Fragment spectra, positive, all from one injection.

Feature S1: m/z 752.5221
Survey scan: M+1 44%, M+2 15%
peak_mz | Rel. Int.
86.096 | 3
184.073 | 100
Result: Lipid PC 34:5 (C42H74NO8P, [M+H]+); chains and positions are not fixed. Estimated probability 0.99. Retention 7.3 min. Energy setting: 30.
Peak assignments: 184.073: C5H15NO4P+

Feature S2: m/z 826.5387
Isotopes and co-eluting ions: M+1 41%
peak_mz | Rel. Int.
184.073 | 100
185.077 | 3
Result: Lipid PC 40:10 (C48H76NO8P, [M+H]+); chains and positions are not fixed. Estimated probability 0.99. Retention 7.2 min. Energy setting: 30.
Peak assignments: 184.073: C5H15NO4P+

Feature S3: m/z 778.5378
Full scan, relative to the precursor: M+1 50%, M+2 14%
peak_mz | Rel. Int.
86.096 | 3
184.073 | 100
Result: Ion C44H77NO8P+, likely [M+H]+ of C44H76NO8P; structure open. Likely class: Glycerophospholipids. Estimated probability 0.97. Retention 7.3 min. Energy setting: 30.
Peak assignments: 184.073: C5H15NO4P+

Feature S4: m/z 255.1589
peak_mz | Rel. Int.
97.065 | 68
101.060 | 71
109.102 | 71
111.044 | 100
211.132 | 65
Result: Ion formula C14H23O4+; adduct and structure open. Estimated probability 0.91. Retention 7.3 min. Energy setting: 30.
Peak assignments: 97.065: C6H9O+ (C8H14O3 lost) | 101.060: C5H9O2+ (C9H14O2 lost) | 109.102: C8H13+ (C6H10O4 lost) | 111.044: C6H7O2+ (C8H16O2 lost) | 211.132: C12H19O3+ (C2H4O lost)

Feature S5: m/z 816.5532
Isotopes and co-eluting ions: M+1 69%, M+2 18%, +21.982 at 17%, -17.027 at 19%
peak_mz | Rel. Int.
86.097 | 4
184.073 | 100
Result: Ion formula C47H79NO8P+; adduct and structure open. Likely class: Glycerophospholipids. Estimated probability 0.92. Retention 7.2 min. Energy setting: 30.
Peak assignments: 184.073: C5H15NO4P+

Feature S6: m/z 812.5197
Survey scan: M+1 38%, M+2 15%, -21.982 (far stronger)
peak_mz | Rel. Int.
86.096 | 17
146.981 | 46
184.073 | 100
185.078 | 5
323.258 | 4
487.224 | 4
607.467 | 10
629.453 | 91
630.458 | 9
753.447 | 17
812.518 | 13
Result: Ion formula C45H76NNaO8P+; adduct and structure open. Estimated probability 0.98. Retention 7.2 min. Energy setting: 30.
Peak assignments: 86.096: C5H12N+ | 146.981: C2H5NaO4P+ | 753.447: C42H67NaO8P+ (C3H9N lost) | 812.518: C45H76NNaO8P+ (precursor)

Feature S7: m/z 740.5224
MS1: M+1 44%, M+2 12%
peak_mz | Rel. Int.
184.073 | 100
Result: Tentative composition C41H75NO8P+. Retention 7.3 min. Energy setting: 30.
Peak assignments: 184.073: C5H15NO4P+

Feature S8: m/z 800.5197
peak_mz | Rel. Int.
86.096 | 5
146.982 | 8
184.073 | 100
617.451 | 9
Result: Ion C46H75NO8P+, likely [M+H]+ of C46H74NO8P; structure open. Estimated probability 0.95. Retention 7.2 min. Energy setting: 30.
Peak assignments: 86.096: C5H12N+ | 184.073: C5H15NO4P+ | 617.451: C34H66O7P+ (C12H9NO lost)

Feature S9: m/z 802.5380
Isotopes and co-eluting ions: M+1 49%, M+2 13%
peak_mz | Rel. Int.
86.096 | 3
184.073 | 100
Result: Ion formula C46H77NO8P+; adduct and structure open. Estimated probability 0.95. Retention 7.3 min. Energy setting: 30.
Peak assignments: 184.073: C5H15NO4P+

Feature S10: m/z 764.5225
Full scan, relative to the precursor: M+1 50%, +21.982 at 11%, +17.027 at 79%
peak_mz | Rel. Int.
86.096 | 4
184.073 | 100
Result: Ion formula C43H75NO8P+; adduct and structure open. Estimated probability 0.99. Retention 7.3 min. Energy setting: 30.
Peak assignments: 184.073: C5H15NO4P+

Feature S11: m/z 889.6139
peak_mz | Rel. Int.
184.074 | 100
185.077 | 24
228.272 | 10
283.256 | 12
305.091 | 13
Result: Unassigned. Retention 7.3 min. Energy setting: 30.

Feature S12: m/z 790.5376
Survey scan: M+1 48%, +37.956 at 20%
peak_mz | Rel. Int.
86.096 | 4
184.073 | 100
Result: Ion formula C45H77NO8P+; adduct and structure open. Likely class: Glycerophospholipids. Estimated probability 1.00. Retention 7.3 min. Energy setting: 30.
Peak assignments: 184.073: C5H15NO4P+

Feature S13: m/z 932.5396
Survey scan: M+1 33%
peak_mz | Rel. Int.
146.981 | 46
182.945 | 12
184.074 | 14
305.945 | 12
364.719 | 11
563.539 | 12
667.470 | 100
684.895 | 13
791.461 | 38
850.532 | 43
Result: No annotation. Retention 7.3 min. Energy setting: 30.

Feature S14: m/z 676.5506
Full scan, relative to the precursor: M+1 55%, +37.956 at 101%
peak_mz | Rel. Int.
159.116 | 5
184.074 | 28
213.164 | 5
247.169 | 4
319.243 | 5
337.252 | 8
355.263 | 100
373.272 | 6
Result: No confident match or formula. Retention 7.2 min. Energy setting: 30.

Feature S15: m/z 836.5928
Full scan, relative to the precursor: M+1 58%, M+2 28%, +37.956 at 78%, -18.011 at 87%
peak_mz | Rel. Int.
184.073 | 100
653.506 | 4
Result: No confident match or formula. Retention 7.3 min. Energy setting: 30.

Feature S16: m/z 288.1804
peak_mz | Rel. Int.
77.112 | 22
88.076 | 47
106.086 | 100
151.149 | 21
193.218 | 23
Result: Ion formula C14H26NO5+; adduct and structure open. Estimated probability 0.91. Retention 7.3 min. Energy setting: 30.
Peak assignments: 88.076: C4H10NO+ | 106.086: C4H12NO2+ (C10H14O3 lost)

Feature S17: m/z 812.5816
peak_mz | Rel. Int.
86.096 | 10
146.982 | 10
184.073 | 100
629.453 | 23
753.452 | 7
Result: Tentative composition C45H83NO9P+. Retention 7.3 min. Energy setting: 30.
Peak assignments: 86.096: C5H12N+ | 184.073: C5H15NO4P+ | 629.453: C35H66O7P+ (C10H17NO2 lost)

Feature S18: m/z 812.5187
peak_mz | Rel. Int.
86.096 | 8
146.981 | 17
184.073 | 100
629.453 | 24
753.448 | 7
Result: Ion formula C45H76NNaO8P+; adduct and structure open. Estimated probability 0.98. Retention 7.3 min. Energy setting: 30.
Peak assignments: 86.096: C5H12N+ | 146.981: C2H5NaO4P+

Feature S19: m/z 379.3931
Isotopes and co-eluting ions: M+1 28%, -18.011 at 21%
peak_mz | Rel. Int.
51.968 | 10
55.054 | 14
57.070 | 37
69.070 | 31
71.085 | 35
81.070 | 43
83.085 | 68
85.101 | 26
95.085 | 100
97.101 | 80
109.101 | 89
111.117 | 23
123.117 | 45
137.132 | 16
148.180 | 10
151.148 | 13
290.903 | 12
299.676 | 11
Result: Ion formula C26H51O+; adduct and structure open. Estimated probability 0.95. Retention 7.3 min. Energy setting: 30.
Peak assignments: 55.054: C4H7+ | 57.070: C4H9+ | 69.070: C5H9+ | 71.085: C5H11+ | 81.070: C6H9+ | 83.085: C6H11+ | 85.101: C6H13+ | 95.085: C7H11+ | 97.101: C7H13+ | 109.101: C8H13+ | 111.117: C8H15+ | 123.117: C9H15+ | 137.132: C10H17+ | 151.148: C11H19+

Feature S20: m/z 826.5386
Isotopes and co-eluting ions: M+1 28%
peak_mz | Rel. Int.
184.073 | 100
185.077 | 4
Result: Lipid PC 40:10 (C48H76NO8P, [M+H]+); chains and positions are not fixed. Estimated probability 0.99. Retention 7.3 min. Energy setting: 30.
Peak assignments: 184.073: C5H15NO4P+

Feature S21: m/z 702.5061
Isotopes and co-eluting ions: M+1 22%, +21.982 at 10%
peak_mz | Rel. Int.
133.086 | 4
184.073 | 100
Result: Lipid: PC 30:2 (C38H72NO8P, [M+H]+). Only the total of carbons and double bonds is known. Retention 7.3 min. Energy setting: 30.
Peak assignments: 184.073: C5H15NO4P+

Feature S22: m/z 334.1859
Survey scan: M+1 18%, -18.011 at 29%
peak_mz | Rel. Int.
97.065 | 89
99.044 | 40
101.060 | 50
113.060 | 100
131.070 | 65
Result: Ion formula C15H28NO7+; adduct and structure open. Estimated probability 0.92. Retention 7.2 min. Energy setting: 30.
Peak assignments: 97.065: C6H9O+ | 99.044: C5H7O2+ | 101.060: C5H9O2+ | 113.060: C6H9O2+ | 131.070: C6H11O3+

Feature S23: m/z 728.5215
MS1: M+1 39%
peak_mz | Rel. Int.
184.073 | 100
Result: phosphatidylcholine; PC 32:3; C40H74NO8P; [M+H]+. Sum composition; the individual chains are not resolved. Retention 7.3 min. Energy setting: 30.
Peak assignments: 184.073: C5H15NO4P+

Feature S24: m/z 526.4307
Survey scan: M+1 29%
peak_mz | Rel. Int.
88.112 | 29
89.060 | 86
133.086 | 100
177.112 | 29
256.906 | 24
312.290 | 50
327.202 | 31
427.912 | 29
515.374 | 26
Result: Ion formula C27H60NO8+; adduct and structure open. Estimated probability 0.94. Retention 7.3 min. Energy setting: 30.

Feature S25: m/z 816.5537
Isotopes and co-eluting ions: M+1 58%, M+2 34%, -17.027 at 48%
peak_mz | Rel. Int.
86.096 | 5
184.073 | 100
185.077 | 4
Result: Ion formula C47H79NO8P+; adduct and structure open. Estimated probability 0.92. Retention 7.3 min. Energy setting: 30.
Peak assignments: 86.096: C5H12N+ | 184.073: C5H15NO4P+

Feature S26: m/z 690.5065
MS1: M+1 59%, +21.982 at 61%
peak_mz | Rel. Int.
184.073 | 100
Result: Level 3: PC 29:1 | C37H72NO8P | [M+H]+. Retention 7.3 min. Energy setting: 30.
Peak assignments: 184.073: C5H15NO4P+

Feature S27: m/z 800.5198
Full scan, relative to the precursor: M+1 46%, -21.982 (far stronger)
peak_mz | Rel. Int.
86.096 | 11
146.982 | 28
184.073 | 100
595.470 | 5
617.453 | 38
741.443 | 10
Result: Ion formula C44H76NNaO8P+; adduct and structure open. Estimated probability 0.98. Retention 7.3 min. Energy setting: 30.
Peak assignments: 86.096: C5H12N+ | 146.982: C2H5NaO4P+ | 741.443: C41H67NaO8P+ (C3H9N lost)

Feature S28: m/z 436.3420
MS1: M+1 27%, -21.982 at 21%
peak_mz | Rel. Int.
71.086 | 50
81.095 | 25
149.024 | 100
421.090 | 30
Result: Ion formula C26H46NO4+; adduct and structure open. Estimated probability 1.00. Retention 7.3 min. Energy setting: 30.
Peak assignments: 71.086: C5H11+ | 149.024: C8H5O3+
Chance of each structure for C26H42O4 [M+NH4]+: Diisononyl phthalate, CC(C)CCCCCCOC(=O)c1ccccc1C(=O)OCCCCCCC(C)C 0.26 | Octyl decyl phthalate, CCCCCCCCCCOC(=O)c1ccccc1C(=O)OCCCCCCCC 0.04 | Dinonyl phthalate, CCCCCCCCCOC(=O)c1ccccc1C(=O)OCCCCCCCCC 0.04 | 2-(6-ethylhexadecan-7-yloxycarbonyl)benzoic acid, CCCCCCCCCC(OC(=O)c1ccccc1C(=O)O)C(CC)CCCCC 0.04 | not listed 0.62

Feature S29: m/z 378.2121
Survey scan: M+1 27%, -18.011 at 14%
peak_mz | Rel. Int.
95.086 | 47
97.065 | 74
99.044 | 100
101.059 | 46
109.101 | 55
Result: Tentative composition C17H32NO8+. Estimated probability 0.74. Retention 7.3 min. Energy setting: 30.
Peak assignments: 95.086: C7H11+ | 97.065: C6H9O+ | 99.044: C5H7O2+ | 101.059: C5H9O2+ | 109.101: C8H13+

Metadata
Organism or sample type: Caenorhabditis elegans
Acquired on: Thermo Orbitrap ID-X Tribrid
Method: positive mode lipidomics, C18
Time: day 1 adult
Material: whole worms (day 1 adults)
Genotype: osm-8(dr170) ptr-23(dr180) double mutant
Medium: NGM plates with OP50, 51 mM NaCl
Sample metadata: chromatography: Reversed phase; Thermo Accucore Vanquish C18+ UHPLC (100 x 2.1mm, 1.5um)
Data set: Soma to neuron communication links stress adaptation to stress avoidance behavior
